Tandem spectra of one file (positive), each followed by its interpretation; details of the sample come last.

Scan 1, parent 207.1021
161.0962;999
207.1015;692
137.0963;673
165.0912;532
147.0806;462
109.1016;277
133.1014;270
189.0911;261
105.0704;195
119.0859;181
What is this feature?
Composition C12H15O3+; not identified further. Retention 2.9 min.
Assigned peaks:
  105.0704 C8H9+
  109.1016 C8H13+ loss of C4H2O3
  119.0859 C9H11+ loss of C3H4O3
  133.1014 C10H13+ loss of C2H2O3
  137.0963 C9H13O+ loss of C3H2O2
  147.0806 C10H11O+ loss of C2H4O2
  161.0962 C11H13O+ loss of CH2O2
  165.0912 C10H13O2+ loss of C2H2O
  189.0911 C12H13O2+ loss of H2O
  207.1015 C12H15O3+ precursor

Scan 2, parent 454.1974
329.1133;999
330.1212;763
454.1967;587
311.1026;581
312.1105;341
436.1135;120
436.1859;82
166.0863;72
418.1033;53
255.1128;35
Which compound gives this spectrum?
Best formula C24H27N3O6 as [M+H]+; not identified further. Retention 3.1 min.
Assigned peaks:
  166.0863 C9H12NO2+
  311.1026 C17H15N2O4+
  312.1105 C17H16N2O4+•
  329.1133 C17H17N2O5+
  330.1212 C17H18N2O5+•
  436.1859 C24H26N3O5+ loss of H2O
  454.1967 C24H28N3O6+ precursor

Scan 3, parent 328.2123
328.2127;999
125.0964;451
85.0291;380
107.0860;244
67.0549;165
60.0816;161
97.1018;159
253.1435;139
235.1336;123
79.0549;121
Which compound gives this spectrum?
Level 3: CAR 10:2;O | C17H29NO5 | [M+H]+. The places of the oxygens and of any double bond are not determined. Retention 2.9 min.
Assigned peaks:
  60.0816 C3H10N+
  67.0549 C5H7+
  79.0549 C6H7+
  85.0291 C4H5O2+
  97.1018 C7H13+
  107.0860 C8H11+
  125.0964 C8H13O+
  235.1336 C14H19O3+ loss of C3H11NO2
  253.1435 C14H21O4+ loss of C3H9NO
  328.2127 C17H30NO5+ precursor

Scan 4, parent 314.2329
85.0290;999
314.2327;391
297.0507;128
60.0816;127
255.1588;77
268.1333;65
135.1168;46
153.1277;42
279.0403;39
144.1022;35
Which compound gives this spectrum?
Lipid: CAR 10:1 (C17H31NO4, [M+H]+). Retention 3.0 min.
Assigned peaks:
  60.0816 C3H10N+
  85.0290 C4H5O2+
  135.1168 C10H15+
  153.1277 C10H17O+
  255.1588 C14H23O4+ loss of C3H9N
  314.2327 C17H32NO4+ precursor

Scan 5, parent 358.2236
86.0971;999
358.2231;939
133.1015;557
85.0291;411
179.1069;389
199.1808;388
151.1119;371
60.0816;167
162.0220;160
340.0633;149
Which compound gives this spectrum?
CAR 11:2;O2, C18H31NO6, [M+H]+; acylcarnitine by its class-specific fragments. Retention 3.0 min.
Assigned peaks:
  60.0816 C3H10N+
  85.0291 C4H5O2+
  86.0971 C5H12N+
  133.1015 C10H13+
  151.1119 C10H15O+
  179.1069 C11H15O2+
  358.2231 C18H32NO6+ precursor

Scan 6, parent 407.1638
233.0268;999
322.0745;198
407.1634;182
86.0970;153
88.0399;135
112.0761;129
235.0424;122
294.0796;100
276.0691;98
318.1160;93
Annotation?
C20H27N2O5S+; most likely C20H26N2O5S as [M+H]+. No structure assigned. Likely class: Carboxylic acids and derivatives. Retention 3.1 min.
Assigned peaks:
  86.0970 C5H12N+
  88.0399 C3H6NO2+
  112.0761 C6H10NO+
  233.0268 C12H9O3S+
  235.0424 C12H11O3S+
  276.0691 C14H14NO3S+
  294.0796 C14H16NO4S+
  318.1160 C17H20NO3S+ loss of C3H7NO2
  322.0745 C15H16NO5S+ loss of C5H11N
  407.1634 C20H27N2O5S+ precursor

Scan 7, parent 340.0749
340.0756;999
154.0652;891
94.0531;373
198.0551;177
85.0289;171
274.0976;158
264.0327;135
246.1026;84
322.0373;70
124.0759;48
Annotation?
C17H14N3O3S+; most likely C17H13N3O3S as [M+H]+. No structure assigned. Retention 3.0 min.
Possible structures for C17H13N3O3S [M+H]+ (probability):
  1-methyl-2-oxo-N-(2-pyridinyl)-6-benzo[cd]indolesulfonamide, CN1C(=O)c2cccc3c(S(=O)(=O)Nc4ccccn4)ccc1c23: 0.46
  other: 0.54
Assigned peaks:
  85.0289 C4H5O2+
  94.0531 C5H6N2+•
  198.0551 C12H8NO2+
  246.1026 C16H12N3+ loss of CH2O3S
  274.0976 C17H12N3O+ loss of H2O2S
  340.0756 C17H14N3O3S+ precursor

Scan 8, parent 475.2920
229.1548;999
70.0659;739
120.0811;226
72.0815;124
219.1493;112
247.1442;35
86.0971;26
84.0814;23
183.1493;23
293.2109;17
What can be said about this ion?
Composition C25H39N4O5+; not identified further. Likely class: Polypeptides. Retention 3.1 min.
Assigned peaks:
  70.0659 C4H8N+
  72.0815 C4H10N+
  120.0811 C8H10N+
  219.1493 C13H19N2O+
  229.1548 C11H21N2O3+

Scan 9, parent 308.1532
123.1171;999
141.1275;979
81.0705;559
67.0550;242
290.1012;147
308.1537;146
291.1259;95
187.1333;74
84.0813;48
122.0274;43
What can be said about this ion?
Composition C13H26NO5S+; not identified further. Retention 3.0 min.
Assigned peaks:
  67.0550 C5H7+
  81.0705 C6H9+
  84.0813 C5H10N+
  122.0274 C3H8NO2S+
  123.1171 C9H15+
  141.1275 C9H17O+
  187.1333 C10H19O3+
  291.1259 C13H23O5S+ loss of NH3
  308.1537 C13H26NO5S+ precursor

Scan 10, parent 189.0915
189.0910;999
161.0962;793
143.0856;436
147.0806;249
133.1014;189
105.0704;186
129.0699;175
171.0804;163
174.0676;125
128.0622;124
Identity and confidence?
Composition C12H13O2+; not identified further. Retention 3.0 min.
Assigned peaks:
  105.0704 C8H9+ loss of C4H4O2
  128.0622 C10H8+•
  129.0699 C10H9+ loss of C2H4O2
  133.1014 C10H13+ loss of C2O2
  143.0856 C11H11+ loss of CH2O2
  147.0806 C10H11O+ loss of C2H2O
  161.0962 C11H13O+ loss of CO
  171.0804 C12H11O+ loss of H2O
  174.0676 C11H10O2+•
  189.0910 C12H13O2+ precursor

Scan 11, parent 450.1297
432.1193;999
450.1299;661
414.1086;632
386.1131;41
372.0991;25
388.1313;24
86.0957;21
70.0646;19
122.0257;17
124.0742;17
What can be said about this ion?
Ion C23H20N3O7+; neutral C23H19N3O7, RDBE 16; structure open. Retention 3.1 min.
Assigned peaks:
  386.1131 C22H16N3O4+ loss of CH2O2 + H2O
  414.1086 C23H16N3O5+ loss of 2 H2O
  432.1193 C23H18N3O6+ loss of H2O
  450.1299 C23H20N3O7+ precursor

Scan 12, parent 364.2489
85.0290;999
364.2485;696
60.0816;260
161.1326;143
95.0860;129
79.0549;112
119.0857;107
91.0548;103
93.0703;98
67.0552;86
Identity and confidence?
Composition C21H34NO4+; not identified further. Likely class: Fatty Acyls. Retention 3.0 min.
Assigned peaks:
  60.0816 C3H10N+
  67.0552 C5H7+
  79.0549 C6H7+
  85.0290 C4H5O2+
  91.0548 C7H7+
  93.0703 C7H9+
  95.0860 C7H11+
  119.0857 C9H11+
  161.1326 C12H17+
  364.2485 C21H34NO4+ precursor

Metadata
Organism: Homo sapiens
Instrument: Q Exactive
Extract: methanol-water (1:1)
Treatment: anti-inflammatory diet
Time: visit T3
Clinical group: rheumatoid arthritis
Method: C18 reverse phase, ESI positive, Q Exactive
Material: feces
Project: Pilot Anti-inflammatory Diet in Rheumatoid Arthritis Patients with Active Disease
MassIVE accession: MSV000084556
